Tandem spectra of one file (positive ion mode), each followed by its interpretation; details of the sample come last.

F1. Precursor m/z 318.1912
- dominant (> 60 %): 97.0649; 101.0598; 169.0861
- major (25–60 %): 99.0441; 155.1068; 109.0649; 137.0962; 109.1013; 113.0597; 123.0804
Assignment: Ion formula C15H28NO6+; adduct and structure open. Estimated probability 0.94. RT 11.1 min.
Peak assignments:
- 169.0861 C9H13O3+ loss of C6H15NO3
- 155.1068 C9H15O2+ loss of C6H13NO4
- 137.0962 C9H13O+ loss of C6H15NO5
- 113.0597 C6H9O2+
- 109.1013 C8H13+
- 109.0649 C7H9O+
- 101.0598 C5H9O2+
- 99.0441 C5H7O2+
- 97.0649 C6H9O+

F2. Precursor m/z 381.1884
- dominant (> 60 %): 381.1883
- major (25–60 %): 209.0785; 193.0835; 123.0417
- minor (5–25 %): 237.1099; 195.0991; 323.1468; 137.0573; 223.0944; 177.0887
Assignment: C18H30NaO7+; most likely C18H30O7 as [M+Na]+. No structure assigned. Estimated probability 0.96. RT 12.0 min.
Peak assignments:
- 381.1883 C18H30NaO7+ precursor
- 323.1468 C15H24NaO6+ loss of C3H6O
- 237.1099 C11H18NaO4+ loss of C7H12O3
- 223.0944 C10H16NaO4+ loss of C8H14O3
- 209.0785 C9H14NaO4+ loss of C9H16O3
- 195.0991 C9H16NaO3+ loss of C9H14O4
- 193.0835 C9H14NaO3+ loss of C9H16O4
- 177.0887 C9H14NaO2+
- 137.0573 C6H10NaO2+
- 123.0417 C5H8NaO2+

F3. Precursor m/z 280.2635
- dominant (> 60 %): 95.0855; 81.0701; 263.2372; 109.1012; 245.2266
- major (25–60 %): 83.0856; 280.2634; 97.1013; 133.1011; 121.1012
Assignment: Ion formula C18H34NO+; adduct and structure open. Estimated probability 0.99. RT 11.3 min.
Peak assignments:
- 280.2634 C18H34NO+ precursor
- 263.2372 C18H31O+ loss of NH3
- 245.2266 C18H29+ loss of H2O + NH3
- 133.1011 C10H13+ loss of C8H21NO
- 121.1012 C9H13+ loss of C9H21NO
- 109.1012 C8H13+ loss of C10H21NO
- 97.1013 C7H13+ loss of C11H21NO
- 95.0855 C7H11+ loss of C11H23NO
- 83.0856 C6H11+ loss of C12H23NO
- 81.0701 C6H9+ loss of C12H25NO

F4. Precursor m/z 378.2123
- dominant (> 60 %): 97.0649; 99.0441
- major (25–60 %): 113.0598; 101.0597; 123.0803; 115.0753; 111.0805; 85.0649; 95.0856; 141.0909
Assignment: Ion formula C17H32NO8+; adduct and structure open. Estimated probability 0.95. RT 11.2 min.
Peak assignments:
- 141.0909 C8H13O2+
- 115.0753 C6H11O2+
- 113.0598 C6H9O2+
- 111.0805 C7H11O+
- 101.0597 C5H9O2+
- 99.0441 C5H7O2+
- 97.0649 C6H9O+
- 95.0856 C7H11+
- 85.0649 C5H9O+

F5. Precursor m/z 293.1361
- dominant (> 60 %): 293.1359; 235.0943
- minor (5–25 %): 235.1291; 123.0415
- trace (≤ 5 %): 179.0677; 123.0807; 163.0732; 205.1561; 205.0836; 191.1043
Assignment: C14H22NaO5+; most likely C14H22O5 as [M+Na]+. No structure assigned. Estimated probability 0.98. RT 11.8 min.
Peak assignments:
- 293.1359 C14H22NaO5+ precursor
- 235.0943 C11H16NaO4+ loss of C3H6O
- 179.0677 C8H12NaO3+ loss of C6H10O2
- 163.0732 C8H12NaO2+ loss of C6H10O3
- 123.0415 C5H8NaO2+ loss of C9H14O3

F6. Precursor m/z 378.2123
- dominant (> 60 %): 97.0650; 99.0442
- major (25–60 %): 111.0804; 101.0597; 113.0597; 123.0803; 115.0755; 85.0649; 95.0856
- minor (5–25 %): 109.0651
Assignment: Ion formula C17H32NO8+; adduct and structure open. Estimated probability 0.95. RT 11.1 min.
Chance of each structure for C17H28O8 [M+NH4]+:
- 25% C(OCC(COCC1CO1)(COCC1CO1)COCC1CO1)C1CO1
- 75% other
Peak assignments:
- 115.0755 C6H11O2+
- 113.0597 C6H9O2+
- 111.0804 C7H11O+
- 109.0651 C7H9O+
- 101.0597 C5H9O2+
- 99.0442 C5H7O2+
- 97.0650 C6H9O+
- 95.0856 C7H11+
- 85.0649 C5H9O+

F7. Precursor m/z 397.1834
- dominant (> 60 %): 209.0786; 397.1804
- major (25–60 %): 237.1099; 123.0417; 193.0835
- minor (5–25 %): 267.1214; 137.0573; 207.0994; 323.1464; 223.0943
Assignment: Unassigned. RT 11.9 min.

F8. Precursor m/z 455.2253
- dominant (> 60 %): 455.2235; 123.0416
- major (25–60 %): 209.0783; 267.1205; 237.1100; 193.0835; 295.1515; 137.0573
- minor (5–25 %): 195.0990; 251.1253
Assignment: C21H36NaO9+; most likely C21H36O9 as [M+Na]+. No structure assigned. Estimated probability 0.92. RT 11.6 min.
Peak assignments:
- 455.2235 C21H36NaO9+ precursor
- 295.1515 C14H24NaO5+ loss of C7H12O4
- 267.1205 C12H20NaO5+ loss of C9H16O4
- 251.1253 C12H20NaO4+
- 237.1100 C11H18NaO4+
- 209.0783 C9H14NaO4+
- 195.0990 C9H16NaO3+
- 193.0835 C9H14NaO3+
- 137.0573 C6H10NaO2+
- 123.0416 C5H8NaO2+

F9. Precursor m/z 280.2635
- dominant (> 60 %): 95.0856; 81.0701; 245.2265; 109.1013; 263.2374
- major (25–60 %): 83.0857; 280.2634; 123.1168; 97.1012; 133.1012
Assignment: Ion formula C18H34NO+; adduct and structure open. Class: Fatty Acyls. Estimated probability 0.99. RT 11.1 min.
Peak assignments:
- 280.2634 C18H34NO+ precursor
- 263.2374 C18H31O+ loss of NH3
- 245.2265 C18H29+ loss of H2O + NH3
- 133.1012 C10H13+ loss of C8H21NO
- 123.1168 C9H15+ loss of C9H19NO
- 109.1013 C8H13+ loss of C10H21NO
- 97.1012 C7H13+ loss of C11H21NO
- 95.0856 C7H11+ loss of C11H23NO
- 83.0857 C6H11+ loss of C12H23NO
- 81.0701 C6H9+ loss of C12H25NO

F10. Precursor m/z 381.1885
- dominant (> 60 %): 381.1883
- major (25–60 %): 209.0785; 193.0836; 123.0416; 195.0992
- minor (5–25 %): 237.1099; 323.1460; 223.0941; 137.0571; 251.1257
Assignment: C18H30NaO7+; most likely C18H30O7 as [M+Na]+. No structure assigned. Estimated probability 0.96. RT 11.8 min.
Peak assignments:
- 381.1883 C18H30NaO7+ precursor
- 323.1460 C15H24NaO6+ loss of C3H6O
- 251.1257 C12H20NaO4+ loss of C6H10O3
- 237.1099 C11H18NaO4+ loss of C7H12O3
- 223.0941 C10H16NaO4+ loss of C8H14O3
- 209.0785 C9H14NaO4+ loss of C9H16O3
- 195.0992 C9H16NaO3+ loss of C9H14O4
- 193.0836 C9H14NaO3+ loss of C9H16O4
- 137.0571 C6H10NaO2+
- 123.0416 C5H8NaO2+

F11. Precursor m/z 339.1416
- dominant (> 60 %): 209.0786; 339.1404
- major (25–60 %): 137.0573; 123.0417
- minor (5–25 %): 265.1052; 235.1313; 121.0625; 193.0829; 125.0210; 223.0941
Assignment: C15H24NaO7+; most likely C15H24O7 as [M+Na]+. No structure assigned. Estimated probability 0.90. RT 11.8 min.
Peak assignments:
- 339.1404 C15H24NaO7+ precursor
- 265.1052 C12H18NaO5+ loss of C3H6O2
- 235.1313 C12H20NaO3+ loss of C3H4O4
- 223.0941 C10H16NaO4+ loss of C5H8O3
- 209.0786 C9H14NaO4+ loss of C6H10O3
- 193.0829 C9H14NaO3+ loss of C6H10O4
- 137.0573 C6H10NaO2+
- 125.0210 C4H6NaO3+
- 123.0417 C5H8NaO2+
- 121.0625 C6H10NaO+

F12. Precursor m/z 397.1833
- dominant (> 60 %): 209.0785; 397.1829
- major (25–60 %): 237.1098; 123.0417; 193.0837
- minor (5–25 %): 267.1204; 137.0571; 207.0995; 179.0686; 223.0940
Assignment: C18H30NaO8+; most likely C18H30O8 as [M+Na]+. No structure assigned. Estimated probability 0.91. RT 11.7 min.
Peak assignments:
- 397.1829 C18H30NaO8+ precursor
- 267.1204 C12H20NaO5+ loss of C6H10O3
- 237.1098 C11H18NaO4+ loss of C7H12O4
- 223.0940 C10H16NaO4+ loss of C8H14O4
- 209.0785 C9H14NaO4+ loss of C9H16O4
- 207.0995 C10H16NaO3+ loss of C8H14O5
- 193.0837 C9H14NaO3+
- 179.0686 C8H12NaO3+
- 137.0571 C6H10NaO2+
- 123.0417 C5H8NaO2+

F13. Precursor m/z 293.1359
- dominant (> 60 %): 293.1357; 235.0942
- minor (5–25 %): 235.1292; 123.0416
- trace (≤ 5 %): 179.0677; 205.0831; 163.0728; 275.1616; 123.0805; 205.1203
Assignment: C14H22NaO5+; most likely C14H22O5 as [M+Na]+. No structure assigned. Estimated probability 0.98. RT 12.1 min.
Peak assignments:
- 293.1357 C14H22NaO5+ precursor
- 235.0942 C11H16NaO4+ loss of C3H6O
- 205.0831 C10H14NaO3+ loss of C4H8O2
- 179.0677 C8H12NaO3+ loss of C6H10O2
- 163.0728 C8H12NaO2+ loss of C6H10O3
- 123.0416 C5H8NaO2+ loss of C9H14O3

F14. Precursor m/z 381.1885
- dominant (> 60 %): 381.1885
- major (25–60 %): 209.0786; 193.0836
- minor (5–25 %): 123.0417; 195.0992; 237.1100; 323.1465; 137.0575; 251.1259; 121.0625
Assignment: C18H30NaO7+; most likely C18H30O7 as [M+Na]+. No structure assigned. Estimated probability 0.96. RT 12.2 min.
Peak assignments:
- 381.1885 C18H30NaO7+ precursor
- 323.1465 C15H24NaO6+ loss of C3H6O
- 251.1259 C12H20NaO4+ loss of C6H10O3
- 237.1100 C11H18NaO4+ loss of C7H12O3
- 209.0786 C9H14NaO4+ loss of C9H16O3
- 195.0992 C9H16NaO3+ loss of C9H14O4
- 193.0836 C9H14NaO3+ loss of C9H16O4
- 137.0575 C6H10NaO2+
- 123.0417 C5H8NaO2+
- 121.0625 C6H10NaO+

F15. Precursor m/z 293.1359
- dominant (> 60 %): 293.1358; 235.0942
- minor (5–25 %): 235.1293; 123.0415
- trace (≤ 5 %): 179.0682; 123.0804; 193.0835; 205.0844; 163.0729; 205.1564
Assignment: C14H22NaO5+; most likely C14H22O5 as [M+Na]+. No structure assigned. Estimated probability 0.97. RT 11.7 min.
Peak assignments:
- 293.1358 C14H22NaO5+ precursor
- 235.0942 C11H16NaO4+ loss of C3H6O
- 205.0844 C10H14NaO3+ loss of C4H8O2
- 193.0835 C9H14NaO3+ loss of C5H8O2
- 179.0682 C8H12NaO3+ loss of C6H10O2
- 123.0415 C5H8NaO2+ loss of C9H14O3

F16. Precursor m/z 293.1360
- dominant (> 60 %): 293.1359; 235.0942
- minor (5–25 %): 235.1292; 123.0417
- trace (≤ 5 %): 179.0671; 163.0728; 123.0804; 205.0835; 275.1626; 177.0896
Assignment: C14H22NaO5+; most likely C14H22O5 as [M+Na]+. No structure assigned. Estimated probability 0.97. RT 11.5 min.
Peak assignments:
- 293.1359 C14H22NaO5+ precursor
- 235.0942 C11H16NaO4+ loss of C3H6O
- 179.0671 C8H12NaO3+ loss of C6H10O2
- 163.0728 C8H12NaO2+ loss of C6H10O3
- 123.0417 C5H8NaO2+ loss of C9H14O3

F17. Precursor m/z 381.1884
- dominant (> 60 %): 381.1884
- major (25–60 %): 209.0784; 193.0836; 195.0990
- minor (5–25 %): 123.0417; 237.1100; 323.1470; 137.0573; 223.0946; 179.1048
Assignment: C18H30NaO7+; most likely C18H30O7 as [M+Na]+. No structure assigned. Estimated probability 0.96. RT 11.6 min.
Peak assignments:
- 381.1884 C18H30NaO7+ precursor
- 323.1470 C15H24NaO6+ loss of C3H6O
- 237.1100 C11H18NaO4+ loss of C7H12O3
- 223.0946 C10H16NaO4+ loss of C8H14O3
- 209.0784 C9H14NaO4+ loss of C9H16O3
- 195.0990 C9H16NaO3+ loss of C9H14O4
- 193.0836 C9H14NaO3+ loss of C9H16O4
- 179.1048 C9H16NaO2+
- 137.0573 C6H10NaO2+
- 123.0417 C5H8NaO2+

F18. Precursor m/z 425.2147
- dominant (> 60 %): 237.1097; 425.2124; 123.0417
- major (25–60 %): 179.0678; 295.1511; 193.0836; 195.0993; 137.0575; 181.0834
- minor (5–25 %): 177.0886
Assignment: C20H34NaO8+; most likely C20H34O8 as [M+Na]+. No structure assigned. Estimated probability 0.93. RT 11.4 min.
Peak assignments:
- 425.2124 C20H34NaO8+ precursor
- 295.1511 C14H24NaO5+ loss of C6H10O3
- 237.1097 C11H18NaO4+ loss of C9H16O4
- 195.0993 C9H16NaO3+
- 193.0836 C9H14NaO3+
- 181.0834 C8H14NaO3+
- 179.0678 C8H12NaO3+
- 177.0886 C9H14NaO2+
- 137.0575 C6H10NaO2+
- 123.0417 C5H8NaO2+

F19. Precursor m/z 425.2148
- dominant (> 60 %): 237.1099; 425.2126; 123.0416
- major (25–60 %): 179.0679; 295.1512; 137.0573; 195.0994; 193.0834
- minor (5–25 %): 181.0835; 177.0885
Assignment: C20H34NaO8+; most likely C20H34O8 as [M+Na]+. No structure assigned. Estimated probability 0.93. RT 12.0 min.
Peak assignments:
- 425.2126 C20H34NaO8+ precursor
- 295.1512 C14H24NaO5+ loss of C6H10O3
- 237.1099 C11H18NaO4+ loss of C9H16O4
- 195.0994 C9H16NaO3+
- 193.0834 C9H14NaO3+
- 181.0835 C8H14NaO3+
- 179.0679 C8H12NaO3+
- 177.0885 C9H14NaO2+
- 137.0573 C6H10NaO2+
- 123.0416 C5H8NaO2+

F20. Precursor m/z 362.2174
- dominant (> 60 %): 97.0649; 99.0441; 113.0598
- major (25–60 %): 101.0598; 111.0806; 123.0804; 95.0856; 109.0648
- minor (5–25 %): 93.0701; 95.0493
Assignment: C17H32NO7+; most likely C17H28O7 as [M+NH4]+. No structure assigned. Estimated probability 0.84. RT 11.1 min.
Peak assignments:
- 113.0598 C6H9O2+
- 111.0806 C7H11O+
- 109.0648 C7H9O+
- 101.0598 C5H9O2+
- 99.0441 C5H7O2+
- 97.0649 C6H9O+
- 95.0856 C7H11+
- 95.0493 C6H7O+
- 93.0701 C7H9+

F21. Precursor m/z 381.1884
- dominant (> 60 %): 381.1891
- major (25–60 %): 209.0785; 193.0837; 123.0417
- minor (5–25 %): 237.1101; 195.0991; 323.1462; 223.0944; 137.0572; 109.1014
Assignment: C18H30NaO7+; most likely C18H30O7 as [M+Na]+. No structure assigned. Estimated probability 0.95. RT 11.3 min.
Peak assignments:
- 381.1891 C18H30NaO7+ precursor
- 323.1462 C15H24NaO6+ loss of C3H6O
- 237.1101 C11H18NaO4+ loss of C7H12O3
- 223.0944 C10H16NaO4+ loss of C8H14O3
- 209.0785 C9H14NaO4+ loss of C9H16O3
- 195.0991 C9H16NaO3+ loss of C9H14O4
- 193.0837 C9H14NaO3+ loss of C9H16O4
- 137.0572 C6H10NaO2+
- 123.0417 C5H8NaO2+
- 109.1014 C8H13+

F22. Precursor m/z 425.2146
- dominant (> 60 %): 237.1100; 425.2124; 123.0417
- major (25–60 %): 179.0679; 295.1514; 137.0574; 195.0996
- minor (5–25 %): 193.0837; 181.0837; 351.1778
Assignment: C20H34NaO8+; most likely C20H34O8 as [M+Na]+. No structure assigned. Estimated probability 0.93. RT 11.8 min.
Peak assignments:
- 425.2124 C20H34NaO8+ precursor
- 351.1778 C17H28NaO6+ loss of C3H6O2
- 295.1514 C14H24NaO5+ loss of C6H10O3
- 237.1100 C11H18NaO4+ loss of C9H16O4
- 195.0996 C9H16NaO3+
- 193.0837 C9H14NaO3+
- 181.0837 C8H14NaO3+
- 179.0679 C8H12NaO3+
- 137.0574 C6H10NaO2+
- 123.0417 C5H8NaO2+

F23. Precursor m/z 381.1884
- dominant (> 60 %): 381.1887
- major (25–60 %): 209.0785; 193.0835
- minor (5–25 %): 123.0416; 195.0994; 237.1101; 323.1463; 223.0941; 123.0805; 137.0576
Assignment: C18H30NaO7+; most likely C18H30O7 as [M+Na]+. No structure assigned. Estimated probability 0.95. RT 11.0 min.
Peak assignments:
- 381.1887 C18H30NaO7+ precursor
- 323.1463 C15H24NaO6+ loss of C3H6O
- 237.1101 C11H18NaO4+ loss of C7H12O3
- 223.0941 C10H16NaO4+ loss of C8H14O3
- 209.0785 C9H14NaO4+ loss of C9H16O3
- 195.0994 C9H16NaO3+ loss of C9H14O4
- 193.0835 C9H14NaO3+ loss of C9H16O4
- 137.0576 C6H10NaO2+
- 123.0416 C5H8NaO2+

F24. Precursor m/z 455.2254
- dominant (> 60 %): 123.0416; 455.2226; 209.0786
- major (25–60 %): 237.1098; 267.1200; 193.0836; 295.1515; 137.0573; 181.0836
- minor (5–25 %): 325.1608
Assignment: C21H36NaO9+; most likely C21H36O9 as [M+Na]+. No structure assigned. Estimated probability 0.92. RT 12.0 min.
Peak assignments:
- 455.2226 C21H36NaO9+ precursor
- 295.1515 C14H24NaO5+ loss of C7H12O4
- 267.1200 C12H20NaO5+ loss of C9H16O4
- 237.1098 C11H18NaO4+
- 209.0786 C9H14NaO4+
- 193.0836 C9H14NaO3+
- 181.0836 C8H14NaO3+
- 137.0573 C6H10NaO2+
- 123.0416 C5H8NaO2+

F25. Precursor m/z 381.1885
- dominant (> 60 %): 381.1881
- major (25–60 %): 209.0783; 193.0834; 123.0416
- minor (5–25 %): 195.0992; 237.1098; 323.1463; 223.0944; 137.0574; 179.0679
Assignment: C18H30NaO7+; most likely C18H30O7 as [M+Na]+. No structure assigned. Estimated probability 0.96. RT 12.1 min.
Peak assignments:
- 381.1881 C18H30NaO7+ precursor
- 323.1463 C15H24NaO6+ loss of C3H6O
- 237.1098 C11H18NaO4+ loss of C7H12O3
- 223.0944 C10H16NaO4+ loss of C8H14O3
- 209.0783 C9H14NaO4+ loss of C9H16O3
- 195.0992 C9H16NaO3+ loss of C9H14O4
- 193.0834 C9H14NaO3+ loss of C9H16O4
- 179.0679 C8H12NaO3+
- 137.0574 C6H10NaO2+
- 123.0416 C5H8NaO2+

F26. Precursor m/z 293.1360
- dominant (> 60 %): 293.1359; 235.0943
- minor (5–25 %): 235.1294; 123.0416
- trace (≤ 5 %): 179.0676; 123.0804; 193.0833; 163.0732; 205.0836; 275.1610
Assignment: C14H22NaO5+; most likely C14H22O5 as [M+Na]+. No structure assigned. Estimated probability 0.97. RT 11.6 min.
Peak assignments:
- 293.1359 C14H22NaO5+ precursor
- 235.0943 C11H16NaO4+ loss of C3H6O
- 205.0836 C10H14NaO3+ loss of C4H8O2
- 193.0833 C9H14NaO3+ loss of C5H8O2
- 179.0676 C8H12NaO3+ loss of C6H10O2
- 163.0732 C8H12NaO2+ loss of C6H10O3
- 123.0416 C5H8NaO2+ loss of C9H14O3

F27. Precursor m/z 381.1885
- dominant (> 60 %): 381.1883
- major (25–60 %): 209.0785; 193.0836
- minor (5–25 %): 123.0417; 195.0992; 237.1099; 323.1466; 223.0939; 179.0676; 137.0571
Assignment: C18H30NaO7+; most likely C18H30O7 as [M+Na]+. No structure assigned. Estimated probability 0.96. RT 11.4 min.
Peak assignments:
- 381.1883 C18H30NaO7+ precursor
- 323.1466 C15H24NaO6+ loss of C3H6O
- 237.1099 C11H18NaO4+ loss of C7H12O3
- 223.0939 C10H16NaO4+ loss of C8H14O3
- 209.0785 C9H14NaO4+ loss of C9H16O3
- 195.0992 C9H16NaO3+ loss of C9H14O4
- 193.0836 C9H14NaO3+ loss of C9H16O4
- 179.0676 C8H12NaO3+
- 137.0571 C6H10NaO2+
- 123.0417 C5H8NaO2+

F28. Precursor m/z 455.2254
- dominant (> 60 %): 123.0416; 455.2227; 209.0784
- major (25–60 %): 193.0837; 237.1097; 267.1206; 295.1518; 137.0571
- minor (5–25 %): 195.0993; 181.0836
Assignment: C21H36NaO9+; most likely C21H36O9 as [M+Na]+. No structure assigned. Estimated probability 0.92. RT 12.2 min.
Peak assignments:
- 455.2227 C21H36NaO9+ precursor
- 295.1518 C14H24NaO5+ loss of C7H12O4
- 267.1206 C12H20NaO5+ loss of C9H16O4
- 237.1097 C11H18NaO4+
- 209.0784 C9H14NaO4+
- 195.0993 C9H16NaO3+
- 193.0837 C9H14NaO3+
- 181.0836 C8H14NaO3+
- 137.0571 C6H10NaO2+
- 123.0416 C5H8NaO2+

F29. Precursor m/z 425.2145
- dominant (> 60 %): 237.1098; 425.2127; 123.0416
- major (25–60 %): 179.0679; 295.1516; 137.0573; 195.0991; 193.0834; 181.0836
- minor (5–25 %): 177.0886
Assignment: C20H34NaO8+; most likely C20H34O8 as [M+Na]+. No structure assigned. Estimated probability 0.93. RT 11.6 min.
Peak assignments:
- 425.2127 C20H34NaO8+ precursor
- 295.1516 C14H24NaO5+ loss of C6H10O3
- 237.1098 C11H18NaO4+ loss of C9H16O4
- 195.0991 C9H16NaO3+
- 193.0834 C9H14NaO3+
- 181.0836 C8H14NaO3+
- 179.0679 C8H12NaO3+
- 177.0886 C9H14NaO2+
- 137.0573 C6H10NaO2+
- 123.0416 C5H8NaO2+

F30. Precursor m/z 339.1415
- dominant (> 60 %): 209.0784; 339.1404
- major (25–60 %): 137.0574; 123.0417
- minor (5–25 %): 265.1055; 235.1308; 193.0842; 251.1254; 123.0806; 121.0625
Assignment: C15H24NaO7+; most likely C15H24O7 as [M+Na]+. No structure assigned. Estimated probability 0.90. RT 12.0 min.
Peak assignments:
- 339.1404 C15H24NaO7+ precursor
- 265.1055 C12H18NaO5+ loss of C3H6O2
- 251.1254 C12H20NaO4+ loss of C3H4O3
- 235.1308 C12H20NaO3+ loss of C3H4O4
- 209.0784 C9H14NaO4+ loss of C6H10O3
- 193.0842 C9H14NaO3+ loss of C6H10O4
- 137.0574 C6H10NaO2+
- 123.0417 C5H8NaO2+
- 121.0625 C6H10NaO+

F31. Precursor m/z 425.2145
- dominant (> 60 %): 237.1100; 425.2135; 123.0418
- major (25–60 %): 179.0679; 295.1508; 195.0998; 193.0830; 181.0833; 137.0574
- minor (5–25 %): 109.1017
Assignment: C20H34NaO8+; most likely C20H34O8 as [M+Na]+. No structure assigned. Estimated probability 0.91. RT 11.0 min.
Peak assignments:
- 425.2135 C20H34NaO8+ precursor
- 295.1508 C14H24NaO5+ loss of C6H10O3
- 237.1100 C11H18NaO4+ loss of C9H16O4
- 195.0998 C9H16NaO3+
- 193.0830 C9H14NaO3+
- 181.0833 C8H14NaO3+
- 179.0679 C8H12NaO3+
- 137.0574 C6H10NaO2+
- 123.0418 C5H8NaO2+
- 109.1017 C8H13+

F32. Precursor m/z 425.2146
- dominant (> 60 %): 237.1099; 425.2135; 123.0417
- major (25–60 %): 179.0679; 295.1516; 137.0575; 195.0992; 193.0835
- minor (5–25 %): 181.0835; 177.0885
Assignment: C20H34NaO8+; most likely C20H34O8 as [M+Na]+. No structure assigned. Estimated probability 0.93. RT 11.9 min.
Peak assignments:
- 425.2135 C20H34NaO8+ precursor
- 295.1516 C14H24NaO5+ loss of C6H10O3
- 237.1099 C11H18NaO4+ loss of C9H16O4
- 195.0992 C9H16NaO3+
- 193.0835 C9H14NaO3+
- 181.0835 C8H14NaO3+
- 179.0679 C8H12NaO3+
- 177.0885 C9H14NaO2+
- 137.0575 C6H10NaO2+
- 123.0417 C5H8NaO2+

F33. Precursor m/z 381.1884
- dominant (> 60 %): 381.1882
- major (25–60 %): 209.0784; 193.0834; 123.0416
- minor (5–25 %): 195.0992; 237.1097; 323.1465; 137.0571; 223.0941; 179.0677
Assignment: C18H30NaO7+; most likely C18H30O7 as [M+Na]+. No structure assigned. Estimated probability 0.96. RT 11.5 min.
Peak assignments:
- 381.1882 C18H30NaO7+ precursor
- 323.1465 C15H24NaO6+ loss of C3H6O
- 237.1097 C11H18NaO4+ loss of C7H12O3
- 223.0941 C10H16NaO4+ loss of C8H14O3
- 209.0784 C9H14NaO4+ loss of C9H16O3
- 195.0992 C9H16NaO3+ loss of C9H14O4
- 193.0834 C9H14NaO3+ loss of C9H16O4
- 179.0677 C8H12NaO3+
- 137.0571 C6H10NaO2+
- 123.0416 C5H8NaO2+

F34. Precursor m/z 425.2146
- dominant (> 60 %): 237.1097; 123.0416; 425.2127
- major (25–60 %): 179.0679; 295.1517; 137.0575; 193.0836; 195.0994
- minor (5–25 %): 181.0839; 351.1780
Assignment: C20H34NaO8+; most likely C20H34O8 as [M+Na]+. No structure assigned. Estimated probability 0.92. RT 11.2 min.
Peak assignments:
- 425.2127 C20H34NaO8+ precursor
- 351.1780 C17H28NaO6+ loss of C3H6O2
- 295.1517 C14H24NaO5+ loss of C6H10O3
- 237.1097 C11H18NaO4+ loss of C9H16O4
- 195.0994 C9H16NaO3+
- 193.0836 C9H14NaO3+
- 181.0839 C8H14NaO3+
- 179.0679 C8H12NaO3+
- 137.0575 C6H10NaO2+
- 123.0416 C5H8NaO2+

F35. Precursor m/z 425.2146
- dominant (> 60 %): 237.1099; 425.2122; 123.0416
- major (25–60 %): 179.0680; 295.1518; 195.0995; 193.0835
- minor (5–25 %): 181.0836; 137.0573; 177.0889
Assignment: C20H34NaO8+; most likely C20H34O8 as [M+Na]+. No structure assigned. Estimated probability 0.93. RT 11.3 min.
Peak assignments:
- 425.2122 C20H34NaO8+ precursor
- 295.1518 C14H24NaO5+ loss of C6H10O3
- 237.1099 C11H18NaO4+ loss of C9H16O4
- 195.0995 C9H16NaO3+
- 193.0835 C9H14NaO3+
- 181.0836 C8H14NaO3+
- 179.0680 C8H12NaO3+
- 177.0889 C9H14NaO2+
- 137.0573 C6H10NaO2+
- 123.0416 C5H8NaO2+

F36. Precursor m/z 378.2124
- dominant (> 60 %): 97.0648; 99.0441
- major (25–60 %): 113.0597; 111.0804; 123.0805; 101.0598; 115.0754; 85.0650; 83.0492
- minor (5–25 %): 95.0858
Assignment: Ion formula C17H32NO8+; adduct and structure open. Estimated probability 0.95. RT 11.3 min.
Chance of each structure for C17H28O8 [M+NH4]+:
- 25% C(OCC(COCC1CO1)(COCC1CO1)COCC1CO1)C1CO1
- 75% other
Peak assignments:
- 115.0754 C6H11O2+
- 113.0597 C6H9O2+
- 111.0804 C7H11O+
- 101.0598 C5H9O2+
- 99.0441 C5H7O2+
- 97.0648 C6H9O+
- 95.0858 C7H11+
- 85.0650 C5H9O+
- 83.0492 C5H7O+

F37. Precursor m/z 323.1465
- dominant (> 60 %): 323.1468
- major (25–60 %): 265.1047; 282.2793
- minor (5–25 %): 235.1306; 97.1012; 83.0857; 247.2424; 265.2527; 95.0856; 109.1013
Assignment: C15H24NaO6+; most likely C15H24O6 as [M+Na]+. No structure assigned. Estimated probability 0.90. RT 11.2 min.
Peak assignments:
- 323.1468 C15H24NaO6+ precursor
- 265.1047 C12H18NaO5+ loss of C3H6O
- 235.1306 C12H20NaO3+ loss of C3H4O3
- 109.1013 C8H13+
- 97.1012 C7H13+
- 95.0856 C7H11+
- 83.0857 C6H11+

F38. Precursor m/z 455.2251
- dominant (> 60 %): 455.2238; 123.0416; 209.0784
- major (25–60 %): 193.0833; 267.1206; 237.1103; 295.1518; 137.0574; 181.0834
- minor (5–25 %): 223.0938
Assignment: C21H36NaO9+; most likely C21H36O9 as [M+Na]+. No structure assigned. Estimated probability 0.92. RT 11.9 min.
Peak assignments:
- 455.2238 C21H36NaO9+ precursor
- 295.1518 C14H24NaO5+ loss of C7H12O4
- 267.1206 C12H20NaO5+ loss of C9H16O4
- 237.1103 C11H18NaO4+
- 223.0938 C10H16NaO4+
- 209.0784 C9H14NaO4+
- 193.0833 C9H14NaO3+
- 181.0834 C8H14NaO3+
- 137.0574 C6H10NaO2+
- 123.0416 C5H8NaO2+

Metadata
Source given for the study: environmental samples
Instrument: Q Exactive
Preparation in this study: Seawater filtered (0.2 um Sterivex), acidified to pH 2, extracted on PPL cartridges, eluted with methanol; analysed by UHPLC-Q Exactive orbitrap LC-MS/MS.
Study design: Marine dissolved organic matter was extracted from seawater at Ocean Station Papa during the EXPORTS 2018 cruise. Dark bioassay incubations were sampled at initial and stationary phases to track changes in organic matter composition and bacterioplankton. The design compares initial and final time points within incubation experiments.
Sample: time: initial; extract: PPL solid-phase extraction, methanol eluate; material: seawater dissolved organic matter extract; setting: dark incubation experiment
Data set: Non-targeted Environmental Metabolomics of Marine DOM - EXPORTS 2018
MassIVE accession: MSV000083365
